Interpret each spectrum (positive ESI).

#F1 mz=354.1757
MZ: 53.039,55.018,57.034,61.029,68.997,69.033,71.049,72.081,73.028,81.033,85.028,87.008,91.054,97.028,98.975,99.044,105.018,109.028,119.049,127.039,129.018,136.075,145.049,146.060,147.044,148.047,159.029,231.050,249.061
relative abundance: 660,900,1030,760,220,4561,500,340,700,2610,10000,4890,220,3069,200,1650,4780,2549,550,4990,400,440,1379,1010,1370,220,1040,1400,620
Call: Ion C14H28NO9+, likely [M+NH4]+ of C14H24O9; structure open. Likely class: Fatty Acyls. Energy setting: 27.5.
Possible structures for C14H24O9 [M+NH4]+ (probability): 0.07 CC(C)CCOC1OC(COC(=O)CC(=O)O)C(O)C(O)C1O (in silico); 0.05 CCCCCOC1OC(COC(=O)CC(=O)O)C(O)C(O)C1O (in silico); 0.88 not listed
Fragment ions: 53.039 C4H5+; 55.018 C3H3O+; 57.034 C3H5O+; 61.029 C2H5O2+; 69.033 C4H5O+; 71.049 C4H7O+; 73.028 C3H5O2+; 81.033 C5H5O+; 85.028 C4H5O2+; 87.008 C3H3O3+; 97.028 C5H5O2+; 99.044 C5H7O2+; 105.018 C3H5O4+; 109.028 C6H5O2+; 119.049 C8H7O+; 127.039 C6H7O3+; 129.018 C5H5O4+; 145.049 C6H9O4+; 147.044 C9H7O2+; 159.029 C6H7O5+

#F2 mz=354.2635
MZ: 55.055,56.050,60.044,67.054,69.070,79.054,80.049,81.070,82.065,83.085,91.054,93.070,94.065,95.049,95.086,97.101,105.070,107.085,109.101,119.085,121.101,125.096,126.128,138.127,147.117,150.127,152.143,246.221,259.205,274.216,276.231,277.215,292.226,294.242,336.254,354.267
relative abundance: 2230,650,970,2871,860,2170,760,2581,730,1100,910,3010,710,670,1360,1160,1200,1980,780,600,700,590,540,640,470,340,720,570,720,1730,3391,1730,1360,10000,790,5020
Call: No confident match or formula. Energy setting: 27.5.

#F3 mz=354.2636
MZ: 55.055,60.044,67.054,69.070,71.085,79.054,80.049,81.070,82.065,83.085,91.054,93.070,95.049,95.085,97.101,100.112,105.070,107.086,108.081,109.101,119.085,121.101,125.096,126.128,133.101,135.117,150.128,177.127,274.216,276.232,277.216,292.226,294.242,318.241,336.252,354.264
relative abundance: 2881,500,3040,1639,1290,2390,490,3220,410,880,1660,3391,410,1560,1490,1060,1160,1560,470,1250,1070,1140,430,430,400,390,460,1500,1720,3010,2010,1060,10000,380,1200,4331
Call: The ion is C20H36NO4+. Energy setting: 27.5.
Fragment ions: 55.055 C4H7+; 60.044 C2H6NO+; 67.054 C5H7+; 69.070 C5H9+; 71.085 C5H11+; 79.054 C6H7+; 80.049 C5H6N+; 81.070 C6H9+; 82.065 C5H8N+; 83.085 C6H11+; 91.054 C7H7+; 93.070 C7H9+; 95.049 C6H7O+; 95.085 C7H11+; 97.101 C7H13+; 100.112 C6H14N+; 105.070 C8H9+; 107.086 C8H11+; 108.081 C7H10N+; 109.101 C8H13+; 119.085 C9H11+; 121.101 C9H13+; 125.096 C8H13O+; 126.128 C8H16N+; 133.101 C10H13+; 150.128 C10H16N+; 177.127 C12H17O+; 274.216 C18H28NO+; 276.232 C18H30NO+; 277.216 C18H29O2+; 292.226 C18H30NO2+; 294.242 C18H32NO2+; 336.252 C20H34NO3+; 354.264 C20H36NO4+ (precursor)

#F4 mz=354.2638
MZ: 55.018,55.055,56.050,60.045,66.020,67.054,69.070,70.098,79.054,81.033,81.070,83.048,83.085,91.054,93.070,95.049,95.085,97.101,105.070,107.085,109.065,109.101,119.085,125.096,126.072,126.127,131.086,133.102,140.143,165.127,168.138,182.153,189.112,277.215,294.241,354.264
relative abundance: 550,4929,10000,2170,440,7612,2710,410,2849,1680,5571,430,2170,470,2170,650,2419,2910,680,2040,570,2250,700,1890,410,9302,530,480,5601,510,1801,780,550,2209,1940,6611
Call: The ion is C20H36NO4+. Energy setting: 27.5.
Fragment ions: 55.018 C3H3O+; 55.055 C4H7+; 56.050 C3H6N+; 60.045 C2H6NO+; 67.054 C5H7+; 69.070 C5H9+; 79.054 C6H7+; 81.033 C5H5O+; 81.070 C6H9+; 83.048 C5H7O+; 83.085 C6H11+; 91.054 C7H7+; 93.070 C7H9+; 95.049 C6H7O+; 95.085 C7H11+; 97.101 C7H13+; 105.070 C8H9+; 107.085 C8H11+; 109.065 C7H9O+; 109.101 C8H13+; 119.085 C9H11+; 125.096 C8H13O+; 126.127 C8H16N+; 131.086 C10H11+; 133.102 C10H13+; 140.143 C9H18N+; 165.127 C11H17O+; 168.138 C10H18NO+; 182.153 C11H20NO+; 189.112 C9H17O4+; 277.215 C18H29O2+; 354.264 C20H36NO4+ (precursor)

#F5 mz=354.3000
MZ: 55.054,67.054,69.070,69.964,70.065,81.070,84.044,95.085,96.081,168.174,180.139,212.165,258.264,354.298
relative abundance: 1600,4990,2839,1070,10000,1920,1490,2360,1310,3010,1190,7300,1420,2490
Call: The ion is C21H40NO3+. Energy setting: 27.5.
Fragment ions: 55.054 C4H7+; 67.054 C5H7+; 69.070 C5H9+; 70.065 C4H8N+; 81.070 C6H9+; 84.044 C4H6NO+; 95.085 C7H11+; 96.081 C6H10N+; 168.174 C11H22N+; 212.165 C12H22NO2+; 354.298 C21H40NO3+ (precursor)

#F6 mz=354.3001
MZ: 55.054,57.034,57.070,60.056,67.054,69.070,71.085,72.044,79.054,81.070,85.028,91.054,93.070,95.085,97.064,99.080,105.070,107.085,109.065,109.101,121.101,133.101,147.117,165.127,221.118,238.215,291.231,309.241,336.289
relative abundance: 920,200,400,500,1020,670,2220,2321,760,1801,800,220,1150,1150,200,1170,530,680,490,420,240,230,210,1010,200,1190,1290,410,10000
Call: Ion C21H40NO3+, likely [M+H]+ of C21H39NO3; structure open. Energy setting: 27.5.
Fragment ions: 55.054 C4H7+; 57.070 C4H9+; 67.054 C5H7+; 69.070 C5H9+; 71.085 C5H11+; 72.044 C3H6NO+; 79.054 C6H7+; 81.070 C6H9+; 85.028 C4H5O2+; 93.070 C7H9+; 95.085 C7H11+; 99.080 C6H11O+; 105.070 C8H9+; 107.085 C8H11+; 109.065 C7H9O+; 109.101 C8H13+; 165.127 C11H17O+; 238.215 C15H28NO+; 291.231 C19H31O2+; 336.289 C21H38NO2+

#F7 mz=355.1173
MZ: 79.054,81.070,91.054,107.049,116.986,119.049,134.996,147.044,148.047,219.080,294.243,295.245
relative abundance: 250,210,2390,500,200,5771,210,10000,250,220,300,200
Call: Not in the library, but it fragments like Bisdemethoxycurcumin (O=C(C=Cc1ccc(O)cc1)CC(=O)C=Cc1ccc(O)cc1) offset by +46.0055 = +CH2O2. Formula C20H18O6, [M+H]+. The formula is firmer than the structure. Energy setting: 27.5.
Fragment ions: 91.054 C7H7+; 107.049 C7H7O+; 119.049 C8H7O+; 147.044 C9H7O2+

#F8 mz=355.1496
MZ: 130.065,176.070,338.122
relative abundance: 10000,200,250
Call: Ion C16H23N2O7+, likely [M+NH4]+ of C16H19NO7; structure open. Energy setting: 27.5.
Possible structures for C16H19NO7 [M+NH4]+ (probability): 0.48 1-DL-(Indole-3-acetyl)-myo-inositol, O=C(Cc1c[nH]c2ccccc12)OC1C(O)C(O)C(O)C(O)C1O; 0.03 Iaa-glucose, O=C(Cc1c[nH]c2ccccc12)OC1OC(CO)C(O)C(O)C1O; 0.49 not listed
Fragment ions: 130.065 C9H8N+

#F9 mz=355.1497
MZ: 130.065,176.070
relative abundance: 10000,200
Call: Ion C16H23N2O7+, likely [M+NH4]+ of C16H19NO7; structure open. Energy setting: 27.5.
Possible structures for C16H19NO7 [M+NH4]+ (probability): 0.48 1-DL-(Indole-3-acetyl)-myo-inositol, O=C(Cc1c[nH]c2ccccc12)OC1C(O)C(O)C(O)C(O)C1O; 0.03 Iaa-glucose, O=C(Cc1c[nH]c2ccccc12)OC1OC(CO)C(O)C(O)C1O; 0.49 not listed
Fragment ions: 130.065 C9H8N+

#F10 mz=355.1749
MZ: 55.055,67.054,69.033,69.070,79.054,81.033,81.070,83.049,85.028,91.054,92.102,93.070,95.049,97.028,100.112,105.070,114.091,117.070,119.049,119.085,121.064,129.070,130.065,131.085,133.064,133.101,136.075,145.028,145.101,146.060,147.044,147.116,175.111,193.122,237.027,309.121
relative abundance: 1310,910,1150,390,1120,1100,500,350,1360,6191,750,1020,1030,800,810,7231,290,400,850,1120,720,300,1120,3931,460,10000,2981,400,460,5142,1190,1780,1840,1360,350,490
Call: The ion is C18H27O7+. Energy setting: 27.5.
Fragment ions: 55.055 C4H7+; 67.054 C5H7+; 69.033 C4H5O+; 79.054 C6H7+; 81.033 C5H5O+; 81.070 C6H9+; 85.028 C4H5O2+; 91.054 C7H7+; 93.070 C7H9+; 95.049 C6H7O+; 97.028 C5H5O2+; 105.070 C8H9+; 117.070 C9H9+; 119.049 C8H7O+; 119.085 C9H11+; 121.064 C8H9O+; 131.085 C10H11+; 133.064 C9H9O+; 133.101 C10H13+; 145.028 C9H5O2+; 145.101 C11H13+; 147.044 C9H7O2+; 147.116 C11H15+; 175.111 C12H15O+; 193.122 C12H17O2+

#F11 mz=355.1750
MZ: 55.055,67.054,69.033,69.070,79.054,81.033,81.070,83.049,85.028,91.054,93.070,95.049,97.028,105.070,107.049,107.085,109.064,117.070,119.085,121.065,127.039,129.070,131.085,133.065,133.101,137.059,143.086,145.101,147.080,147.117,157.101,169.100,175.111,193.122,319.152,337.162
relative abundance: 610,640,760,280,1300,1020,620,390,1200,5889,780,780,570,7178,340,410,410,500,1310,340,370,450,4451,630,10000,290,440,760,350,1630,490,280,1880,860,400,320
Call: The ion is C18H27O7+. Energy setting: 27.5.
Fragment ions: 55.055 C4H7+; 67.054 C5H7+; 69.033 C4H5O+; 79.054 C6H7+; 81.033 C5H5O+; 81.070 C6H9+; 85.028 C4H5O2+; 91.054 C7H7+; 93.070 C7H9+; 95.049 C6H7O+; 97.028 C5H5O2+; 105.070 C8H9+; 107.085 C8H11+; 109.064 C7H9O+; 117.070 C9H9+; 119.085 C9H11+; 129.070 C10H9+; 131.085 C10H11+; 133.065 C9H9O+; 133.101 C10H13+; 143.086 C11H11+; 145.101 C11H13+; 147.117 C11H15+; 157.101 C12H13+; 175.111 C12H15O+; 193.122 C12H17O2+

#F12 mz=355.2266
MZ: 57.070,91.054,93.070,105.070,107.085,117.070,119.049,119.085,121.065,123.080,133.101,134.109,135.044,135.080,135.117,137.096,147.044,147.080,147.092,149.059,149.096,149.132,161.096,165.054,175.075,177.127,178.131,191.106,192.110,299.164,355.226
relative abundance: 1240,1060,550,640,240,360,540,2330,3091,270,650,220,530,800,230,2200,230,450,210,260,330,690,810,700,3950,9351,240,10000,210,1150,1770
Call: The ion is C23H31O3+. Energy setting: 27.5.
Fragment ions: 57.070 C4H9+; 91.054 C7H7+; 93.070 C7H9+; 105.070 C8H9+; 119.049 C8H7O+; 119.085 C9H11+; 121.065 C8H9O+; 133.101 C10H13+; 135.044 C8H7O2+; 135.080 C9H11O+; 137.096 C9H13O+; 147.080 C10H11O+; 149.132 C11H17+; 161.096 C11H13O+; 165.054 C9H9O3+; 175.075 C11H11O2+; 177.127 C12H17O+; 191.106 C12H15O2+; 299.164 C19H23O3+; 355.226 C23H31O3+ (precursor)

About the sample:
Organism listed for the study: Zea mays
Acquired on: Q Exactive
Project: Reference metabolome of Zea mays, several tissues, redundant spectra removed
